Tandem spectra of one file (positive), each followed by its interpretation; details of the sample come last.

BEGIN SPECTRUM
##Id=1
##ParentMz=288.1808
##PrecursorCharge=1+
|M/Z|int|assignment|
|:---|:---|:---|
|132.1020|15|C6H14NO2+ (loss of C8H12O3)|
|156.1021|37|C8H14NO2+ (loss of C6H12O3)|
|157.0861|2||
|158.0450|6|C6H8NO4+ (loss of C8H18O)|
|180.1021|4||
|182.1177|4||
|208.0970|8|C11H14NO3+ (loss of C3H12O2)|
|224.1648|76|C13H22NO2+ (loss of CH2O2 + H2O)|
|225.1683|6||
|226.1076|100|C11H16NO4+ (loss of C3H10O)|
|254.1026|3||
|270.1703|17|C14H24NO4+ (loss of H2O)|
|272.1131|46||
END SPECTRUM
Ion C14H26NO5+, likely [M+H]+ of C14H25NO5; structure open. Estimated probability 0.94. Elutes at 4.1 min.

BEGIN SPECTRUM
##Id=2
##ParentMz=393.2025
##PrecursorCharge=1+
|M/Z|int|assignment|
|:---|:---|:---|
|114.0552|21|C5H8NO2+|
|115.0755|4||
|116.0707|7|C5H10NO2+|
|120.0809|34|C8H10N+|
|144.0656|15|C6H10NO3+|
|166.0865|28|C9H12NO2+|
|182.1178|65|C10H16NO2+|
|200.1071|4|C13H14NO+ (loss of C7H15NO5)|
|200.1283|33|C10H18NO3+ (loss of C10H11NO3)|
|216.1022|100|C13H14NO2+ (loss of C7H15NO4)|
|217.1058|10||
|228.1234|77|C11H18NO4+ (loss of C9H11NO2)|
|234.1129|4||
|244.0970|30|C14H14NO3+ (loss of C6H15NO3)|
|246.1128|5|C14H16NO3+ (loss of C6H13NO3)|
|262.1078|72|C14H16NO4+ (loss of C6H13NO2)|
|263.1118|5||
|291.1342|5|C15H19N2O4+ (loss of C5H10O2)|
END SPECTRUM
Ion C20H29N2O6+, likely [M+H]+ of C20H28N2O6; structure open. Likely class: Carboxylic acids and derivatives. Estimated probability 0.99. Elutes at 4.2 min.

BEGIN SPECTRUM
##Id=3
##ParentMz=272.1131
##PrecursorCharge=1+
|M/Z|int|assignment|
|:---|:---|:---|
|112.0394|2||
|113.0234|9|C5H5O3+ (loss of C7H13NO3)|
|132.1020|8|C6H14NO2+ (loss of C6H4O4)|
|136.1122|3||
|140.0343|3||
|152.0708|2||
|158.0450|17|C6H8NO4+ (loss of C6H10O2)|
|162.0916|4|C10H12NO+ (loss of C2H6O5)|
|164.1073|4|C10H14NO+ (loss of C2H4O5)|
|170.0450|3||
|180.1021|24|C10H14NO2+ (loss of C2H4O4)|
|182.1178|7|C10H16NO2+ (loss of C2H2O4)|
|208.0970|23|C11H14NO3+ (loss of CH2O2 + H2O)|
|226.1077|100|C11H16NO4+ (loss of CH2O2)|
|227.1111|6||
|272.1132|5|C12H18NO6+ (precursor)|
END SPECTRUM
Ion formula C12H18NO6+; adduct and structure open. Likely class: Carboxylic acids and derivatives. Estimated probability 1.00. Elutes at 4.2 min.

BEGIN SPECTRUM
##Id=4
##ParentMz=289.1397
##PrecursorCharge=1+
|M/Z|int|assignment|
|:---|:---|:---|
|113.0234|3||
|132.1021|8|C6H14NO2+ (loss of C6H7NO4)|
|142.0500|15|C6H8NO3+ (loss of C6H13NO3)|
|170.0449|2||
|180.1021|7|C10H14NO2+ (loss of C2H7NO4)|
|182.1178|3||
|198.0397|3||
|198.1126|2||
|208.0970|15|C11H14NO3+ (loss of CH7NO3)|
|216.0506|5|C8H10NO6+ (loss of C4H11N)|
|226.1077|100|C11H16NO4+ (loss of CH5NO2)|
|227.1110|6||
|228.1230|2||
|254.1028|2||
|272.1131|61|C12H18NO6+ (loss of NH3)|
|273.1167|4||
END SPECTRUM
Ion formula C12H21N2O6+; adduct and structure open. Likely class: Carboxylic acids and derivatives. Estimated probability 1.00. Elutes at 4.2 min.

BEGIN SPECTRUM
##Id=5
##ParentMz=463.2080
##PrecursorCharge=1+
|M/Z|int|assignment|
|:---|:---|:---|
|120.0809|43|C8H10N+|
|188.1436|16|C13H18N+|
|252.1234|61|C13H18NO4+|
|270.1340|17|C13H20NO5+ (loss of C10H11NO3)|
|285.1238|19|C16H17N2O3+ (loss of C7H14O5)|
|286.1078|75|C16H16NO4+ (loss of C7H15NO4)|
|298.1288|18|C14H20NO6+ (loss of C9H11NO2)|
|303.1707|35|C17H23N2O3+ (loss of C6H8O5)|
|304.1184|31|C16H18NO5+ (loss of C7H13NO3)|
|332.1133|100|C17H18NO6+ (loss of C6H13NO2)|
|333.1167|13||
|349.1763|38|C18H25N2O5+ (loss of C5H6O3)|
|353.1865|23|C21H25N2O3+ (loss of C2H6O5)|
|371.1971|28|C21H27N2O4+ (loss of C2H4O4)|
|399.1920|43|C22H27N2O5+ (loss of CH2O2 + H2O)|
|417.2025|56|C22H29N2O6+ (loss of CH2O2)|
|418.2060|10||
|445.1973|9|C23H29N2O7+ (loss of H2O)|
END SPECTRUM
Ion C23H31N2O8+, likely [M+H]+ of C23H30N2O8; structure open. Likely class: Carboxylic acids and derivatives. Estimated probability 0.95. Elutes at 4.3 min.

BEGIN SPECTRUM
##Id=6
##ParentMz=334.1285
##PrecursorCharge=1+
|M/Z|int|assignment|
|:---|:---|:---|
|100.0758|8|C5H10NO+|
|113.0598|4||
|117.0700|11|C9H9+|
|118.0863|14|C5H12NO2+|
|126.0914|4|C7H12NO+|
|145.0650|4|C10H9O+ (loss of C7H11NO5)|
|161.0599|18|C10H9O2+ (loss of C7H11NO4)|
|173.0600|33|C11H9O2+ (loss of C6H11NO4)|
|188.0708|10|C11H10NO2+ (loss of C6H10O4)|
|189.0549|30|C11H9O3+ (loss of C6H11NO3)|
|198.1280|5|C14H16N+ (loss of C3H4O6)|
|226.1229|10|C15H16NO+ (loss of C2H4O5)|
|242.1179|34|C15H16NO2+ (loss of C2H4O4)|
|244.1336|34|C15H18NO2+ (loss of C2H2O4)|
|245.1368|4||
|270.1129|17|C16H16NO3+ (loss of CH2O2 + H2O)|
|288.1234|100|C16H18NO4+ (loss of CH2O2)|
|289.1267|11||
END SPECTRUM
Ion C17H20NO6+, likely [M+H]+ of C17H19NO6; structure open. Likely class: Carboxylic acids and derivatives. Estimated probability 0.93. Elutes at 4.3 min.

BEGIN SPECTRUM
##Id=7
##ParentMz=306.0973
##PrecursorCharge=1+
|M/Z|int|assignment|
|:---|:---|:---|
|113.0233|25|C5H5O3+ (loss of C10H11NO3)|
|119.0730|8||
|120.0808|62|C8H10N+ (loss of C7H6O6)|
|131.0492|9|C9H7O+ (loss of C6H9NO5)|
|166.0864|36|C9H12NO2+ (loss of C6H4O4)|
|168.0292|8|C7H6NO4+ (loss of C8H10O2)|
|170.0965|17|C12H12N+ (loss of C3H4O6)|
|186.0914|7|C12H12NO+ (loss of C3H4O5)|
|196.0757|45|C13H10NO+ (loss of C2H6O5)|
|198.0914|50|C13H12NO+ (loss of C2H4O5)|
|214.0863|100|C13H12NO2+ (loss of C2H4O4)|
|215.0898|7||
|216.1020|7|C13H14NO2+ (loss of C2H2O4)|
|232.0970|30|C13H14NO3+ (loss of C2H2O3)|
|242.0813|48|C14H12NO3+ (loss of CH2O2 + H2O)|
|260.0919|86|C14H14NO4+ (loss of CH2O2)|
|261.0953|7||
|306.0973|8|C15H16NO6+ (precursor)|
END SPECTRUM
Ion formula C15H16NO6+; adduct and structure open. Likely class: Carboxylic acids and derivatives. Estimated probability 1.00. Elutes at 4.3 min.

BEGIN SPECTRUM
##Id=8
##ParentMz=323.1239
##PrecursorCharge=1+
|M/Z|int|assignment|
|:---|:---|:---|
|113.0234|5|C5H5O3+|
|120.0809|15|C8H10N+|
|131.0493|2||
|166.0865|20|C9H12NO2+ (loss of C6H7NO4)|
|170.0966|5|C12H12N+ (loss of C3H7NO6)|
|196.0758|12|C13H10NO+ (loss of C2H9NO5)|
|198.0915|23|C13H12NO+ (loss of C2H7NO5)|
|214.0865|29|C13H12NO2+ (loss of C2H7NO4)|
|216.1022|3||
|232.0971|13|C13H14NO3+ (loss of C2H5NO3)|
|242.0814|40|C14H12NO3+ (loss of CH7NO3)|
|243.0850|3||
|258.1492|4||
|260.0920|100|C14H14NO4+ (loss of CH5NO2)|
|261.0955|9||
|262.1076|3||
|306.0975|64|C15H16NO6+ (loss of NH3)|
|307.1009|6||
END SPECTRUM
Ion formula C15H19N2O6+; adduct and structure open. Likely class: Carboxylic acids and derivatives. Estimated probability 1.00. Elutes at 4.3 min.

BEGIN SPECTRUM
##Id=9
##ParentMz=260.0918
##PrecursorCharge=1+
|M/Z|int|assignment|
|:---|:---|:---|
|103.0544|5|C8H7+ (loss of C6H7NO4)|
|112.0395|3||
|113.0235|3||
|119.0732|5||
|120.0809|13|C8H10N+ (loss of C6H4O4)|
|131.0494|6|C9H7O+ (loss of C5H7NO3)|
|168.0294|10|C7H6NO4+ (loss of C7H8)|
|170.0967|5|C12H12N+ (loss of C2H2O4)|
|172.0761|3||
|172.9525|6||
|186.0916|26|C12H12NO+ (loss of C2H2O3)|
|196.0759|22|C13H10NO+ (loss of CH2O2 + H2O)|
|198.0916|8|C13H12NO+ (loss of CH2O3)|
|214.0865|100|C13H12NO2+ (loss of CH2O2)|
|215.0901|9||
|232.0972|12|C13H14NO3+ (loss of CO)|
|242.0816|4|C14H12NO3+ (loss of H2O)|
|260.0922|22|C14H14NO4+ (precursor)|
END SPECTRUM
Ion formula C14H14NO4+; adduct and structure open. Estimated probability 1.00. Elutes at 4.3 min.

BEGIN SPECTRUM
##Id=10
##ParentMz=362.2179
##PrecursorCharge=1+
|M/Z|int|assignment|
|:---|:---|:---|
|103.0392|9|C4H7O3+|
|130.0653|24|C9H8N+|
|140.0708|13|C7H10NO2+|
|156.1022|36|C8H14NO2+|
|158.0813|8|C7H12NO3+|
|188.0708|28|C11H10NO2+ (loss of C6H22O5)|
|188.1280|5|C9H18NO3+ (loss of C8H14O4)|
|200.1647|10|C11H22NO2+ (loss of C6H10O5)|
|204.0869|22|C8H14NO5+ (loss of C9H18O2)|
|224.1648|100|C13H22NO2+ (loss of C4H10O5)|
|225.1681|6||
|228.1025|8||
|231.1230|28|C11H19O5+ (loss of C6H13NO2)|
|242.1753|8|C13H24NO3+ (loss of C4H8O4)|
|270.1702|12|C14H24NO4+ (loss of C3H8O3)|
|272.0922|15||
|326.1960|8|C17H28NO5+ (loss of 2 H2O)|
|344.2072|52|C17H30NO6+ (loss of H2O)|
END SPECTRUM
Ion C17H32NO7+, likely [M+H]+ of C17H31NO7; structure open. Likely class: Carboxylic acids and derivatives. Estimated probability 0.98. Elutes at 4.4 min.

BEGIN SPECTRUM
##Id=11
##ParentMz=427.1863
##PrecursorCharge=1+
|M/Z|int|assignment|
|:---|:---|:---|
|120.0809|100|C8H10N+|
|121.0843|4||
|166.0865|16|C9H12NO2+|
|216.1022|11|C13H14NO2+|
|234.1128|27|C13H16NO3+ (loss of C10H11NO3)|
|244.0970|4||
|262.1078|7|C14H16NO4+ (loss of C9H11NO2)|
END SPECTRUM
Ion C23H27N2O6+, likely [M+H]+ of C23H26N2O6; structure open. Likely class: Carboxylic acids and derivatives. Estimated probability 0.99. Elutes at 4.4 min.

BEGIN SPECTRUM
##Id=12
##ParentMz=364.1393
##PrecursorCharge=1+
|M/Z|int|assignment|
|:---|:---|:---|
|107.0493|35|C7H7O+|
|119.0494|10|C8H7O+|
|121.0649|10|C8H9O+|
|123.0442|19|C7H7O2+|
|135.0680|13|C8H9NO+•|
|136.0759|72|C8H10NO+|
|141.0184|30|C6H5O4+|
|147.0442|17|C9H7O2+|
|155.0705|25|C8H11O3+|
|165.0549|100|C9H9O3+ (loss of C9H13NO4)|
|182.0814|83|C9H12NO3+ (loss of C9H10O4)|
|228.1387|23|C15H18NO+ (loss of C3H4O6)|
|254.1179|19|C16H16NO2+ (loss of C2H6O5)|
|256.1335|84|C16H18NO2+ (loss of C2H4O5)|
|272.1282|33|C16H18NO3+ (loss of C2H4O4)|
|274.1441|15|C16H20NO3+ (loss of C2H2O4)|
|300.1234|77|C17H18NO4+ (loss of CH2O2 + H2O)|
|318.1342|50|C17H20NO5+ (loss of CH2O2)|
END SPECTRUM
Ion C18H22NO7+, likely [M+H]+ of C18H21NO7; structure open. Estimated probability 0.99. Elutes at 4.4 min.

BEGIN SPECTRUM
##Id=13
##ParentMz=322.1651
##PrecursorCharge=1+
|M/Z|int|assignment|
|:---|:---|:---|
|120.0809|28|C8H10N+|
|166.0865|17|C9H12NO2+ (loss of C8H12O3)|
|258.1492|100|C16H20NO2+ (loss of CH2O2 + H2O)|
|259.1527|9||
|286.1440|11|C17H20NO3+ (loss of 2 H2O)|
|304.1546|9|C17H22NO4+ (loss of H2O)|
END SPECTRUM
Ion C17H24NO5+, likely [M+H]+ of C17H23NO5; structure open. Likely class: Carboxylic acids and derivatives. Estimated probability 0.99. Elutes at 4.5 min.

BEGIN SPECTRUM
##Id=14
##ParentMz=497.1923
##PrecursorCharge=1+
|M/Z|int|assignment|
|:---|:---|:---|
|120.0809|70|C8H10N+|
|190.0864|10|C11H12NO2+|
|222.1280|50|C16H16N+|
|236.0920|9|C12H14NO4+|
|274.1228|24|C19H16NO+|
|285.1236|30|C16H17N2O3+|
|309.1602|14|C19H21N2O2+ (loss of C7H8O6)|
|320.1285|11|C20H18NO3+ (loss of C6H11NO5)|
|332.1130|10|C17H18NO6+ (loss of C9H11NO2)|
|337.1550|100|C20H21N2O3+ (loss of C6H8O5)|
|338.1583|13||
|383.1606|78|C21H23N2O5+ (loss of C5H6O3)|
|384.1640|13||
|387.1707|95|C24H23N2O3+ (loss of C2H6O5)|
|388.1740|14||
|433.1761|80|C25H25N2O5+ (loss of CH2O2 + H2O)|
|434.1796|17||
|479.1818|15|C26H27N2O7+ (loss of H2O)|
END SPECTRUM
Ion C26H29N2O8+, likely [M+H]+ of C26H28N2O8; structure open. Likely class: Carboxylic acids and derivatives. Estimated probability 0.95. Elutes at 4.5 min.

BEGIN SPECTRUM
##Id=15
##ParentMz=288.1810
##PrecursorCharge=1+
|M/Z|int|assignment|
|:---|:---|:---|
|111.0807|2||
|132.1021|16|C6H14NO2+ (loss of C8H12O3)|
|156.1022|44|C8H14NO2+ (loss of C6H12O3)|
|157.0862|3||
|157.1057|2||
|224.1648|100|C13H22NO2+ (loss of CH2O2 + H2O)|
|225.1682|8||
|270.1703|24|C14H24NO4+ (loss of H2O)|
|271.1737|3||
END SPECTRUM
Ion C14H26NO5+, likely [M+H]+ of C14H25NO5; structure open. Estimated probability 0.99. Elutes at 4.6 min.

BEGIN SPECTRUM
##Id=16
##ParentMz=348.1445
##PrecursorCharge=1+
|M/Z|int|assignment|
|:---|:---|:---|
|117.0700|14|C9H9+|
|132.1021|20|C6H14NO2+|
|145.0652|10|C10H9O+|
|161.0600|17|C10H9O2+ (loss of C8H13NO4)|
|173.0600|34|C11H9O2+ (loss of C7H13NO4)|
|188.0707|12|C11H10NO2+ (loss of C7H12O4)|
|189.0548|40|C11H9O3+ (loss of C7H13NO3)|
|190.0864|11|C11H12NO2+ (loss of C7H10O4)|
|200.0708|13|C12H10NO2+ (loss of C6H12O4)|
|234.0764|36|C12H12NO4+ (loss of C6H10O2)|
|234.1493|13|C14H20NO2+ (loss of C4H2O4)|
|235.0603|7|C12H11O5+ (loss of C6H11NO)|
|240.1385|11|C16H18NO+ (loss of C2H4O5)|
|256.1337|17|C16H18NO2+ (loss of C2H4O4)|
|258.1492|32|C16H20NO2+ (loss of C2H2O4)|
|284.1286|22|C17H18NO3+ (loss of CH2O2 + H2O)|
|302.1391|100|C17H20NO4+ (loss of CH2O2)|
|303.1426|14||
END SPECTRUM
Ion C18H22NO6+, likely [M+H]+ of C18H21NO6; structure open. Likely class: Carboxylic acids and derivatives. Estimated probability 0.94. Elutes at 4.8 min.

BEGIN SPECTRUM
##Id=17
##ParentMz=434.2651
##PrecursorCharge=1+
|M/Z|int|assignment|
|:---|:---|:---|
|120.0809|50|C8H10N+|
|121.0843|2||
|128.1072|10|C7H14NO+|
|134.0966|2||
|162.0916|100|C10H12NO+|
|163.0948|6||
|229.1702|12|C15H21N2+|
|245.1862|10|C12H25N2O3+ (loss of C11H11NO2)|
|247.1810|2||
|257.1651|18|C16H21N2O+ (loss of C7H15NO4)|
|258.1682|2||
|275.1757|97|C16H23N2O2+ (loss of C7H13NO3)|
|276.1794|10||
|285.1601|4||
|287.1968|5|C14H27N2O4+ (loss of C9H9NO)|
|303.1707|9|C17H23N2O3+ (loss of C6H13NO2)|
END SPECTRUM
Ion C23H36N3O5+, likely [M+H]+ of C23H35N3O5; structure open. Estimated probability 0.99. Elutes at 4.9 min.

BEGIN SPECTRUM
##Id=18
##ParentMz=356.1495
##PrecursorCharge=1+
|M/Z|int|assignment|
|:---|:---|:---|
|103.0543|2||
|117.0699|5|C9H9+|
|120.0809|94|C8H10N+|
|121.0842|5||
|131.0493|2||
|145.0649|33|C10H9O+|
|146.0681|2||
|166.0865|51|C9H12NO2+ (loss of C11H10O3)|
|167.0898|4||
|173.0599|82|C11H9O2+ (loss of C9H13NO3)|
|174.0632|6||
|191.0705|2||
|274.1229|3||
|292.1335|100|C19H18NO2+ (loss of CH2O2 + H2O)|
|293.1369|14||
|320.1285|7|C20H18NO3+ (loss of 2 H2O)|
|338.1389|7|C20H20NO4+ (loss of H2O)|
END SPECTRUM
Ion C20H22NO5+, likely [M+H]+ of C20H21NO5; structure open. Estimated probability 1.00. Elutes at 4.9 min.
Structure candidates for C20H21NO5 [M+H]+, most likely first: O=C(O)CC(Cc1ccccc1)C(=O)NC(Cc1ccccc1)C(=O)O (in silico) (0.07); O=C(CC(Cc1ccccc1)C(=O)O)NC(Cc1ccccc1)C(=O)O (in silico) (0.05); not listed (0.88)

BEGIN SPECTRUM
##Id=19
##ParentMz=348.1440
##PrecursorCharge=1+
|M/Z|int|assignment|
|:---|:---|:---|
|117.0699|16|C9H9+|
|129.0699|22|C10H9+|
|132.1020|53|C6H14NO2+|
|145.0648|28|C10H9O+|
|172.0759|15|C11H10NO+ (loss of C7H12O5)|
|174.0914|13|C11H12NO+ (loss of C7H10O5)|
|189.0547|25|C11H9O3+ (loss of C7H13NO3)|
|200.0706|14|C12H10NO2+ (loss of C6H12O4)|
|218.0814|42|C12H12NO3+ (loss of C6H10O3)|
|228.0657|18|C13H10NO3+ (loss of C5H12O3)|
|230.0816|10|C13H12NO3+ (loss of C5H10O3)|
|240.1384|14|C16H18NO+ (loss of C2H4O5)|
|246.0763|12|C13H12NO4+ (loss of C5H10O2)|
|256.1332|21|C16H18NO2+ (loss of C2H4O4)|
|258.1490|17|C16H20NO2+ (loss of C2H2O4)|
|284.1283|78|C17H18NO3+ (loss of CH2O2 + H2O)|
|302.1389|100|C17H20NO4+ (loss of CH2O2)|
|303.1418|14||
END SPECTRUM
Ion C18H22NO6+, likely [M+H]+ of C18H21NO6; structure open. Likely class: Carboxylic acids and derivatives. Estimated probability 0.97. Elutes at 5.6 min.

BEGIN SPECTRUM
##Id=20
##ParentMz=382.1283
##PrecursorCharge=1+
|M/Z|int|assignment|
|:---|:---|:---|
|117.0699|11|C9H9+|
|120.0809|100|C8H10N+|
|129.0700|17|C10H9+|
|131.0493|7|C9H7O+|
|145.0649|18|C10H9O+|
|166.0865|59|C9H12NO2+|
|183.0682|13|C12H9NO+•|
|189.0547|14|C11H9O3+ (loss of C10H11NO3)|
|245.0686|13|C13H11NO4+•|
|246.1280|30|C18H16N+ (loss of C3H4O6)|
|272.1073|47|C19H14NO+ (loss of C2H6O5)|
|274.1229|38|C19H16NO+ (loss of C2H4O5)|
|290.1178|24|C19H16NO2+ (loss of C2H4O4)|
|292.1335|15|C19H18NO2+ (loss of C2H2O4)|
|318.1128|47|C20H16NO3+ (loss of CH2O2 + H2O)|
|319.1160|7||
|336.1233|40|C20H18NO4+ (loss of CH2O2)|
|337.1266|7||
END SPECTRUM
Ion formula C21H20NO6+; adduct and structure open. Likely class: Carboxylic acids and derivatives. Estimated probability 0.98. Elutes at 5.6 min.

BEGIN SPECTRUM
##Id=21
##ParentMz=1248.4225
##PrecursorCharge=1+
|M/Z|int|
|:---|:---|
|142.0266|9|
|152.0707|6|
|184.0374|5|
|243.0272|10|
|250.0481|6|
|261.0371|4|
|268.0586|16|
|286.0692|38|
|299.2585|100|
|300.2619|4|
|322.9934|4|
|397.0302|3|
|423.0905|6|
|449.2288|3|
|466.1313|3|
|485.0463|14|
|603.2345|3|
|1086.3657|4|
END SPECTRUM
Not annotated. Elutes at 6.3 min.

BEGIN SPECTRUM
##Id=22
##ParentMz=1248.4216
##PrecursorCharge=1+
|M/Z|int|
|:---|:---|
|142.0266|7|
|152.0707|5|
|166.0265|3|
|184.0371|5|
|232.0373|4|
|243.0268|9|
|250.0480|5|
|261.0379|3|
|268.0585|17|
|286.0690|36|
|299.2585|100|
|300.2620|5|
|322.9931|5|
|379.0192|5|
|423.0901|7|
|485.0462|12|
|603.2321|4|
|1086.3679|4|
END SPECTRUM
No annotation. Elutes at 6.4 min.

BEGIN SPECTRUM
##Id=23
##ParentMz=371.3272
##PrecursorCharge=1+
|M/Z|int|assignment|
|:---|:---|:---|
|129.1023|100|C6H13N2O+|
|130.0864|29|C6H12NO2+|
|147.1129|34|C6H15N2O2+|
|308.2954|5|C20H38NO+ (loss of CH5NO2)|
|335.3059|5|C21H39N2O+ (loss of 2 H2O)|
|353.3163|6|C21H41N2O2+ (loss of H2O)|
|354.3004|5|C21H40NO3+ (loss of NH3)|
|371.3273|89|C21H43N2O3+ (precursor)|
END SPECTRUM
Ion formula C21H43N2O3+; adduct and structure open. Likely class: Carboxylic acids and derivatives. Estimated probability 1.00. Elutes at 6.5 min.

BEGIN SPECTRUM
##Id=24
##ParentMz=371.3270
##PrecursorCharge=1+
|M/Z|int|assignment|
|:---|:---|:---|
|109.1014|4|C8H13+|
|113.0598|5|C6H9O2+|
|115.0867|62|C5H11N2O+|
|116.0707|35|C5H10NO2+|
|121.1012|3|C9H13+|
|123.0805|7|C8H11O+|
|123.1170|3|C9H15+|
|133.0973|25|C5H13N2O2+|
|169.0860|3|C9H13O3+|
|268.2641|3|C17H34NO+ (loss of C4H9NO2)|
|307.2628|2||
|308.2949|23|C20H38NO+ (loss of CH5NO2)|
|309.2986|4||
|324.2539|3||
|325.2576|4||
|353.3172|2||
|354.3011|10|C21H40NO3+ (loss of NH3)|
|371.3275|100|C21H43N2O3+ (precursor)|
END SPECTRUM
Ion formula C21H43N2O3+; adduct and structure open. Likely class: Carboxylic acids and derivatives. Estimated probability 1.00. Elutes at 6.9 min.

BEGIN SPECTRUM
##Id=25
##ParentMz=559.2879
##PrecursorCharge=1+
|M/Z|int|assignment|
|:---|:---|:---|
|155.0106|21|C3H8O5P+|
|299.2585|100|C18H35O3+|
|300.2619|13||
|317.0639|2||
END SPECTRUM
Ion formula C24H48O12P+; adduct and structure open. Likely class: Glycerophospholipids. Estimated probability 0.99. Elutes at 6.9 min.

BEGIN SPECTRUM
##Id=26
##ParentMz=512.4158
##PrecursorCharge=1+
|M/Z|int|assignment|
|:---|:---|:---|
|131.0705|2||
|133.0861|100|C6H13O3+|
|134.0894|4||
|177.1124|29|C8H17O4+|
|195.1237|2||
|221.1387|4||
|239.1493|6|C10H23O6+|
|283.1757|7|C12H27O7+|
|327.2018|36|C14H31O8+ (loss of C12H27N)|
|328.2051|3||
END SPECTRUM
Ion C26H58NO8+, likely [M+NH4]+ of C26H54O8; structure open. Likely class: Organooxygen compounds. Estimated probability 0.96. Elutes at 7.8 min.
Structure candidates for C26H54O8 [M+NH4]+, most likely first: Dodecylheptaglycol, CCCCCCCCCCCCOCCOCCOCCOCCOCCOCCOCCO (0.38); CCCCCCCCCCC(C)OCCOCCOCCOCCOCCOCCOCCO (in silico) (0.04); CCCCCCCC(CCCC)OCCOCCOCCOCCOCCOCCOCCO (0.04); not listed (0.54)

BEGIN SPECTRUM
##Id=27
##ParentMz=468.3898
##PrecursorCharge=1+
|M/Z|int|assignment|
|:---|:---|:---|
|133.0861|100||
|134.0894|4||
|177.1124|33||
|195.1231|9|C8H19O5+|
|221.1388|2||
|239.1493|8|C10H23O6+|
|283.1756|68|C12H27O7+ (loss of C12H27N)|
|284.1790|6||
END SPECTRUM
Ion C24H54NO7+, likely [M+NH4]+ of C24H50O7; structure open. Likely class: Organooxygen compounds. Estimated probability 0.96. Elutes at 7.8 min.
Structure candidates for C24H50O7 [M+NH4]+, most likely first: Hexaethylene glycol monododecyl ether, CCCCCCCCCCCCOCCOCCOCCOCCOCCOCCO (0.30); CCCCCCCCCCC(C)OCCOCCOCCOCCOCCOCCO (in silico) (0.07); CC(C)CC(C)CC(CC(C)C)OCCOCCOCCOCCOCCOCCO (0.07); not listed (0.56)

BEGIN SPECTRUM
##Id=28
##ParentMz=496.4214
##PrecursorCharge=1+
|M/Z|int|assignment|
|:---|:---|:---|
|109.1015|4||
|113.0601|4||
|115.0755|4||
|121.1015|3||
|123.0420|8||
|123.0806|9|C8H11O+|
|133.0862|89||
|134.0895|6||
|137.0964|3||
|177.1124|31||
|195.1228|11|C8H19O5+|
|209.0789|3||
|237.1103|5||
|239.1495|8|C10H23O6+|
|251.1256|3||
|283.1756|100|C12H27O7+|
|284.1794|9||
|496.4222|4|C26H58NO7+ (precursor)|
END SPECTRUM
Ion C26H58NO7+, likely [M+NH4]+ of C26H54O7; structure open. Likely class: Organooxygen compounds. Estimated probability 0.91. Elutes at 7.8 min.
Structure candidates for C26H54O7 [M+NH4]+, most likely first: 3,6,9,12,15,18-Hexaoxadotriacontan-1-ol, CCCCCCCCCCCCCCOCCOCCOCCOCCOCCOCCO (0.43); CCCCCCCCCCCCC(C)OCCOCCOCCOCCOCCOCCO (in silico) (0.07); not listed (0.50)

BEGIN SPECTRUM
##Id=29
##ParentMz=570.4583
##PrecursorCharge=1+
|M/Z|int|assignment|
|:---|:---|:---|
|123.0417|2||
|131.0705|2||
|133.0861|100|C6H13O3+|
|134.0893|4||
|177.1124|29|C8H17O4+|
|221.1385|4|C10H21O5+|
|283.1756|5|C12H27O7+|
|327.2016|5|C14H31O8+|
|371.2281|18|C16H35O9+ (loss of C13H29N)|
|372.2313|3||
END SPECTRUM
Ion C29H64NO9+, likely [M+NH4]+ of C29H60O9; structure open. Likely class: Organooxygen compounds. Estimated probability 0.92. Elutes at 8.0 min.
Structure candidates for C29H60O9 [M+NH4]+, most likely first: CCCCCCCCCCCC(C)OCCOCCOCCOCCOCCOCCOCCOCCO (0.27); CCCCCCCCCCCCCOCCOCCOCCOCCOCCOCCOCCOCCO (0.18); not listed (0.55)

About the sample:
Species: Streptomyces sp. BK022
Mass spectrometer: Q Exactive
Extract: methanol-water (1:1)
Strain: Streptomyces sp. BK022
Material: culture supernatant
Method: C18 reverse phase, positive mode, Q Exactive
Medium: R2A
Data set: Populus trees 153 microbial isolates
MassIVE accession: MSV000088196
